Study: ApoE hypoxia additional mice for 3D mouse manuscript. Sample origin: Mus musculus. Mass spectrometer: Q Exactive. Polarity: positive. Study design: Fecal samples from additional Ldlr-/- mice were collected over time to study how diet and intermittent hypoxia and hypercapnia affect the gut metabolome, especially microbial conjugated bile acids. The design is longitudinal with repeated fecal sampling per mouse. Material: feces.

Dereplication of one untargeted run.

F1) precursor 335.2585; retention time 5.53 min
productMz=335.259; intensity=999; label=C21H35O3+ precursor / productMz=151.112; intensity=425; label=C10H15O+ / productMz=95.086; intensity=173; label=C7H11+ / productMz=81.070; intensity=132; label=C6H9+ / productMz=89.060; intensity=131 / productMz=109.102; intensity=112; label=C8H13+ / productMz=179.144; intensity=110; label=C12H19O+ / productMz=303.232; intensity=100 / productMz=69.070; intensity=94; label=C5H9+ / productMz=151.097; intensity=90 / productMz=123.081; intensity=79; label=C8H11O+ / productMz=107.086; intensity=78; label=C8H11+ / productMz=121.102; intensity=74; label=C9H13+ / productMz=83.086; intensity=71; label=C6H11+.
-> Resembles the [M+H]+ spectrum of FA 18:4 (m/z 277.2162); the precursor differs by +C3H6O. 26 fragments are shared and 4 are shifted. That gives C21H34O3 ([M+H]+). The formula is firmer than the structure.

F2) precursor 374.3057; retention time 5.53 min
productMz=121.065; intensity=999; label=C8H9O+ / productMz=374.305; intensity=397; label=C24H40NO2+ precursor / productMz=62.061; intensity=335 / productMz=138.092; intensity=292; label=C8H12NO+ / productMz=95.086; intensity=251; label=C7H11+ / productMz=81.070; intensity=230; label=C6H9+ / productMz=120.081; intensity=200 / productMz=333.151; intensity=177 / productMz=93.070; intensity=167; label=C7H9+ / productMz=109.102; intensity=165; label=C8H13+ / productMz=67.055; intensity=159; label=C5H7+ / productMz=107.086; intensity=143; label=C8H11+ / productMz=69.070; intensity=139; label=C5H9+ / productMz=166.087; intensity=129.
-> Level 3: related to FA 18:2 amide of tyramine, with -C2H2 (-26.0157 Da). 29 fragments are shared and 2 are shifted. Ion C24H40NO2+, neutral C24H39NO2. The scaffold is a hypothesis.

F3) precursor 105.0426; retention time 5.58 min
productMz=64.016; intensity=999; label=C2H3NNa+ (loss of C2H3N) / productMz=58.066; intensity=323 / productMz=60.081; intensity=215 / productMz=60.045; intensity=125 / productMz=87.044; intensity=74 / productMz=61.011; intensity=37.
-> Composition C4H6N2Na+; not identified further. Another ion of the same compound would help confirm this. Confidence 0.97.

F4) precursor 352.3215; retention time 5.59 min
productMz=95.086; intensity=999; label=C7H11+ / productMz=81.070; intensity=887; label=C6H9+ / productMz=103.076; intensity=785; label=C5H11O2+ / productMz=109.101; intensity=584; label=C8H13+ / productMz=67.055; intensity=559; label=C5H7+ / productMz=335.295; intensity=535; label=C22H39O2+ (loss of NH3) / productMz=69.070; intensity=385; label=C5H9+ / productMz=83.086; intensity=332; label=C6H11+ / productMz=62.061; intensity=316 / productMz=121.102; intensity=313; label=C9H13+ / productMz=123.117; intensity=298; label=C9H15+ / productMz=107.086; intensity=290; label=C8H11+ / productMz=135.117; intensity=281; label=C10H15+ / productMz=93.070; intensity=275; label=C7H9+.
-> Composition C22H42NO2+; not identified further. Confidence 1.00.

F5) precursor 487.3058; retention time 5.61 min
productMz=197.082; intensity=999; label=C10H13O4+ / productMz=95.086; intensity=579; label=C7H11+ / productMz=81.070; intensity=442; label=C6H9+ / productMz=109.102; intensity=409; label=C8H13+ / productMz=107.086; intensity=325; label=C8H11+ / productMz=165.091; intensity=259; label=C10H13O2+ / productMz=69.070; intensity=248; label=C5H9+ / productMz=121.102; intensity=242; label=C9H13+ / productMz=93.070; intensity=230; label=C7H9+ / productMz=133.102; intensity=225; label=C10H13+ / productMz=135.117; intensity=213; label=C10H15+ / productMz=67.055; intensity=205; label=C5H7+ / productMz=123.117; intensity=194; label=C9H15+ / productMz=171.014; intensity=175.
-> Formula only (level 4): ion C29H43O6+; adduct uncertain.

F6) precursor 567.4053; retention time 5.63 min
productMz=95.086; intensity=999; label=C7H11+ / productMz=423.363; intensity=779; label=C30H47O+ / productMz=201.165; intensity=748; label=C15H21+ / productMz=282.280; intensity=708 / productMz=203.180; intensity=559; label=C15H23+ / productMz=109.102; intensity=514; label=C8H13+ / productMz=145.050; intensity=470; label=C6H9O4+ / productMz=107.086; intensity=453; label=C8H11+ / productMz=81.070; intensity=423; label=C6H9+ / productMz=121.102; intensity=416; label=C9H13+ / productMz=119.086; intensity=402; label=C9H11+ / productMz=133.102; intensity=384; label=C10H13+ / productMz=135.117; intensity=380; label=C10H15+ / productMz=189.165; intensity=365; label=C14H21+.
-> Composition C36H55O5+; not identified further. Likely class: Prenol lipids. Confidence 0.97.

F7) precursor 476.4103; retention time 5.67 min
productMz=109.102; intensity=999; label=C8H13+ / productMz=95.086; intensity=941; label=C7H11+ / productMz=81.070; intensity=860; label=C6H9+ / productMz=107.086; intensity=758; label=C8H11+ / productMz=121.102; intensity=675; label=C9H13+ / productMz=135.117; intensity=568; label=C10H15+ / productMz=93.070; intensity=510; label=C7H9+ / productMz=123.117; intensity=475; label=C9H15+ / productMz=69.070; intensity=449; label=C5H9+ / productMz=147.117; intensity=432; label=C11H15+ / productMz=133.102; intensity=430; label=C10H13+ / productMz=119.086; intensity=425; label=C9H11+ / productMz=149.133; intensity=408; label=C11H17+ / productMz=159.117; intensity=370; label=C12H15+.
-> Ion C30H54NO3+, likely [M+NH4]+ of C30H50O3; structure open. Likely class: Prenol lipids. Confidence 0.95.

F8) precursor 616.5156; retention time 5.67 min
productMz=279.232; intensity=999; label=C18H31O2+ / productMz=81.070; intensity=704; label=C6H9+ / productMz=95.086; intensity=703; label=C7H11+ / productMz=109.101; intensity=472; label=C8H13+ / productMz=297.243; intensity=469; label=C18H33O3+ / productMz=121.102; intensity=348; label=C9H13+ / productMz=235.206; intensity=345; label=C16H27O+ / productMz=217.195; intensity=340; label=C16H25+ / productMz=123.117; intensity=319; label=C9H15+ / productMz=135.117; intensity=312; label=C10H15+ / productMz=97.101; intensity=306; label=C7H13+ / productMz=261.222; intensity=298; label=C18H29O+ / productMz=67.055; intensity=287; label=C5H7+ / productMz=83.086; intensity=253; label=C6H11+.
-> Composition C35H70NO7+; not identified further. Likely class: Fatty Acyls. Confidence 1.00.

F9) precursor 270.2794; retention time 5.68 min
productMz=270.280; intensity=999; label=C17H36NO+ precursor / productMz=158.154; intensity=238; label=C9H20NO+ / productMz=71.086; intensity=170; label=C5H11+ / productMz=57.070; intensity=149; label=C4H9+ / productMz=159.157; intensity=25 / productMz=102.092; intensity=20; label=C5H12NO+ / productMz=72.089; intensity=9 / productMz=72.081; intensity=8 / productMz=81.070; intensity=8.
-> Ion C17H36NO+, likely [M+H]+ of C17H35NO; structure open. Confidence 0.97.
Ranked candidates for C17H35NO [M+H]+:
  N,N-bis(2-ethylhexyl)formamide, CCCCC(CC)CN(C=O)CC(CC)CCCC 0.28
  N,N-dioctylformamide, CCCCCCCCN(C=O)CCCCCCCC 0.06
  N-octylnonanamide, CCCCCCCCNC(=O)CCCCCCCC 0.04
  none of these 0.62

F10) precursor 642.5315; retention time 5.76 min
productMz=95.086; intensity=999; label=C7H11+ / productMz=81.070; intensity=939; label=C6H9+ / productMz=279.232; intensity=872; label=C18H31O2+ / productMz=109.102; intensity=667; label=C8H13+ / productMz=67.055; intensity=460; label=C5H7+ / productMz=121.102; intensity=456; label=C9H13+ / productMz=123.117; intensity=423; label=C9H15+ / productMz=135.117; intensity=391; label=C10H15+ / productMz=261.222; intensity=363; label=C18H29O+ / productMz=297.243; intensity=286; label=C18H33O3+ / productMz=161.133; intensity=252; label=C12H17+ / productMz=107.086; intensity=245; label=C8H11+ / productMz=147.117; intensity=238; label=C11H15+ / productMz=93.070; intensity=215; label=C7H9+.
-> Tentative composition C37H72NO7+. Confidence 0.52.

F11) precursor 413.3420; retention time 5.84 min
productMz=151.076; intensity=999; label=C9H11O2+ / productMz=191.107; intensity=309; label=C12H15O2+ / productMz=165.091; intensity=159; label=C10H13O2+ / productMz=413.343; intensity=149; label=C28H45O2+ precursor / productMz=205.123; intensity=137; label=C13H17O2+ / productMz=150.068; intensity=134; label=C9H10O2+• / productMz=69.070; intensity=116; label=C5H9+ / productMz=81.070; intensity=113; label=C6H9+ / productMz=177.092; intensity=111; label=C11H13O2+ / productMz=95.086; intensity=104; label=C7H11+ / productMz=119.086; intensity=97; label=C9H11+ / productMz=109.102; intensity=95; label=C8H13+ / productMz=97.101; intensity=78; label=C7H13+ / productMz=152.079; intensity=75.
-> Composition C28H45O2+; not identified further. Likely class: Prenol lipids. Confidence 1.00.

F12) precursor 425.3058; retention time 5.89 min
productMz=165.091; intensity=999; label=C10H13O2+ / productMz=81.070; intensity=370; label=C6H9+ / productMz=69.070; intensity=268; label=C5H9+ / productMz=167.071; intensity=231; label=C9H11O3+ / productMz=95.086; intensity=195; label=C7H11+ / productMz=109.102; intensity=147; label=C8H13+ / productMz=83.086; intensity=126; label=C6H11+ / productMz=205.123; intensity=112; label=C13H17O2+ / productMz=121.102; intensity=93; label=C9H13+ / productMz=191.107; intensity=83; label=C12H15O2+ / productMz=123.117; intensity=81; label=C9H15+ / productMz=97.101; intensity=72; label=C7H13+ / productMz=135.117; intensity=70; label=C10H15+ / productMz=107.086; intensity=68; label=C8H11+.
-> Composition C28H41O3+; not identified further. Confidence 0.99.
